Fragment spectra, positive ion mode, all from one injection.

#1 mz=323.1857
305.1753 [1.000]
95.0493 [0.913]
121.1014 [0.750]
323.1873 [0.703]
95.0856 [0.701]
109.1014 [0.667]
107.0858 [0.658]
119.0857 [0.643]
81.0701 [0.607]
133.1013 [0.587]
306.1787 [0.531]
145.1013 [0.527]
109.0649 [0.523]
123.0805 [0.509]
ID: Likely formula C18H26O5 ([M+H]+, ion C18H27O5+). Confidence 0.71. It comes off at 8.8 min.
Peak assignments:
81.0701 C6H9+
95.0493 C6H7O+
95.0856 C7H11+
107.0858 C8H11+
109.0649 C7H9O+
109.1014 C8H13+
119.0857 C9H11+
121.1014 C9H13+
123.0805 C8H11O+
305.1753 C18H25O4+ (loss of H2O)
323.1873 C18H27O5+ precursor
Candidates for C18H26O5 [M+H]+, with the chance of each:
CC=CCC1C(=O)OC2OC3(C)CCC4C(C)CCC1C24OO3: 0.11
CC(=CC(=O)O)C=C(C)CC(C)C=CCCC1OC(=O)C1CO: 0.08
something else: 0.81

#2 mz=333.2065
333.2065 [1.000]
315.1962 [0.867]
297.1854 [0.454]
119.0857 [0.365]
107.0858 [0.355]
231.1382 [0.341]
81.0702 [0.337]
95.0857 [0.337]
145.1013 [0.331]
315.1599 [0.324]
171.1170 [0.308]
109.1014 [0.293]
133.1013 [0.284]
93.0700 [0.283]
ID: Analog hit: 3,8,12,16-tetramethyl-7,18-dioxatricyclo[13.3.0.06,8]octadeca-2,11,15-trien-17-one | CC1=CCCC2(C)OC2CCC(C)=CC2OC(=O)C(C)=C2CC1 | [M+H]+ | delta +15.9949 | +O. (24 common, 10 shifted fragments) Formula C20H28O4, [M+H]+. The formula is firmer than the structure. It comes off at 8.8 min.
Peak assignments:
81.0702 C6H9+
93.0700 C7H9+
95.0857 C7H11+
107.0858 C8H11+
109.1014 C8H13+
119.0857 C9H11+
171.1170 C13H15+ (loss of C7H14O4)
297.1854 C20H25O2+ (loss of 2 H2O)
315.1962 C20H27O3+ (loss of H2O)
333.2065 C20H29O4+ precursor

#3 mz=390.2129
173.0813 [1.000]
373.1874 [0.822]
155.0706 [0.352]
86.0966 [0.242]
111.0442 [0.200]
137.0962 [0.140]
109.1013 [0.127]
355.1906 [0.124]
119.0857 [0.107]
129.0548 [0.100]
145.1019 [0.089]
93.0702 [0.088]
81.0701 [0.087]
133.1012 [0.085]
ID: Ion formula C18H32NO8+; adduct and structure open. Confidence 0.98. It comes off at 8.9 min.
Peak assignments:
81.0701 C6H9+
93.0702 C7H9+
109.1013 C8H13+
111.0442 C6H7O2+
119.0857 C9H11+
129.0548 C6H9O3+
137.0962 C9H13O+
155.0706 C8H11O3+
173.0813 C8H13O4+

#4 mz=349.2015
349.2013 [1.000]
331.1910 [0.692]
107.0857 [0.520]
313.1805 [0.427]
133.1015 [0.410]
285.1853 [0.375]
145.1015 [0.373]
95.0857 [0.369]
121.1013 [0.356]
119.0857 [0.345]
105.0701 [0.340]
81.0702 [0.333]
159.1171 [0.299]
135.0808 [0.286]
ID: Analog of 3,8,12,16-tetramethyl-7,18-dioxatricyclo[13.3.0.06,8]octadeca-2,11,15-trien-17-one (CC1=CCCC2(C)OC2CCC(C)=CC2OC(=O)C(C)=C2CC1); mass difference +31.9898, +O2. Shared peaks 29, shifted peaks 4. That gives C20H28O5 ([M+H]+). The formula is firmer than the structure. It comes off at 8.9 min.
Peak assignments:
81.0702 C6H9+
95.0857 C7H11+
105.0701 C8H9+
107.0857 C8H11+
119.0857 C9H11+
121.1013 C9H13+
135.0808 C9H11O+
159.1171 C12H15+ (loss of C8H14O5)
285.1853 C19H25O2+ (loss of CH2O2 + H2O)
313.1805 C20H25O3+ (loss of 2 H2O)
331.1910 C20H27O4+ (loss of H2O)
349.2013 C20H29O5+ precursor

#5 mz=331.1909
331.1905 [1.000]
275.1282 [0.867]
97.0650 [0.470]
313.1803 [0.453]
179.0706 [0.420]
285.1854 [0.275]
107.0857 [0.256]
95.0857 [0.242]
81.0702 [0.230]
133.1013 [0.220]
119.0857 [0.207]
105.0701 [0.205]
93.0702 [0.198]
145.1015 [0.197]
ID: Ion formula C20H27O4+; adduct and structure open. Confidence 1.00. It comes off at 8.9 min.
Peak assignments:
81.0702 C6H9+
93.0702 C7H9+
95.0857 C7H11+
97.0650 C6H9O+
105.0701 C8H9+
107.0857 C8H11+
119.0857 C9H11+
179.0706 C10H11O3+ (loss of C10H16O)
275.1282 C16H19O4+ (loss of C4H8)
285.1854 C19H25O2+ (loss of CH2O2)
313.1803 C20H25O3+ (loss of H2O)
331.1905 C20H27O4+ precursor

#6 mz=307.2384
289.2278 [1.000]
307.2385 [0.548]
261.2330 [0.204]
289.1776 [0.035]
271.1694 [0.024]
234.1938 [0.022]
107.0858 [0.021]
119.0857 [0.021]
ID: Ion formula C18H31N2O2+; adduct and structure open. Confidence 0.99. It comes off at 8.8 min.
Peak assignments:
261.2330 C17H29N2+ (loss of CH2O2)
289.2278 C18H29N2O+ (loss of H2O)
307.2385 C18H31N2O2+ precursor

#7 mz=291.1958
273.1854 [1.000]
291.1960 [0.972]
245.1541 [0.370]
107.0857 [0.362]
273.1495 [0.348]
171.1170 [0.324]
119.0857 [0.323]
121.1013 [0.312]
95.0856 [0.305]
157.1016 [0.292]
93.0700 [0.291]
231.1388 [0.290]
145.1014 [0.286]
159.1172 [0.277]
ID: Ion formula C18H27O3+; adduct and structure open. Confidence 1.00. It comes off at 8.9 min.
Peak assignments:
93.0700 C7H9+ (loss of C11H18O3)
95.0856 C7H11+ (loss of C11H16O3)
107.0857 C8H11+ (loss of C10H16O3)
119.0857 C9H11+ (loss of C9H16O3)
121.1013 C9H13+ (loss of C9H14O3)
157.1016 C12H13+ (loss of C6H14O3)
159.1172 C12H15+ (loss of C6H12O3)
171.1170 C13H15+ (loss of C5H12O3)
231.1388 C15H19O2+ (loss of C3H8O)
245.1541 C16H21O2+ (loss of C2H6O)
273.1854 C18H25O2+ (loss of H2O)
291.1960 C18H27O3+ precursor

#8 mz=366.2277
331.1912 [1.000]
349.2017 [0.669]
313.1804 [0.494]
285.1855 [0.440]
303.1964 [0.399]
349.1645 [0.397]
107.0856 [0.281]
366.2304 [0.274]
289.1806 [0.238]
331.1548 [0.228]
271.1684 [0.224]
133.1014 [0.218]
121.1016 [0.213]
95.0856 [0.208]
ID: Ion formula C20H32NO5+; adduct and structure open. Confidence 1.00. It comes off at 8.9 min.
Peak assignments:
95.0856 C7H11+
107.0856 C8H11+
121.1016 C9H13+
285.1855 C19H25O2+ (loss of CH7NO3)
289.1806 C18H25O3+ (loss of C2H7NO2)
303.1964 C19H27O3+ (loss of CH5NO2)
313.1804 C20H25O3+ (loss of 2 H2O + NH3)
331.1912 C20H27O4+ (loss of H2O + NH3)
349.2017 C20H29O5+ (loss of NH3)
366.2304 C20H32NO5+ precursor

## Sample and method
Source given for the study: environmental samples
Mass spectrometer: Q Exactive
Study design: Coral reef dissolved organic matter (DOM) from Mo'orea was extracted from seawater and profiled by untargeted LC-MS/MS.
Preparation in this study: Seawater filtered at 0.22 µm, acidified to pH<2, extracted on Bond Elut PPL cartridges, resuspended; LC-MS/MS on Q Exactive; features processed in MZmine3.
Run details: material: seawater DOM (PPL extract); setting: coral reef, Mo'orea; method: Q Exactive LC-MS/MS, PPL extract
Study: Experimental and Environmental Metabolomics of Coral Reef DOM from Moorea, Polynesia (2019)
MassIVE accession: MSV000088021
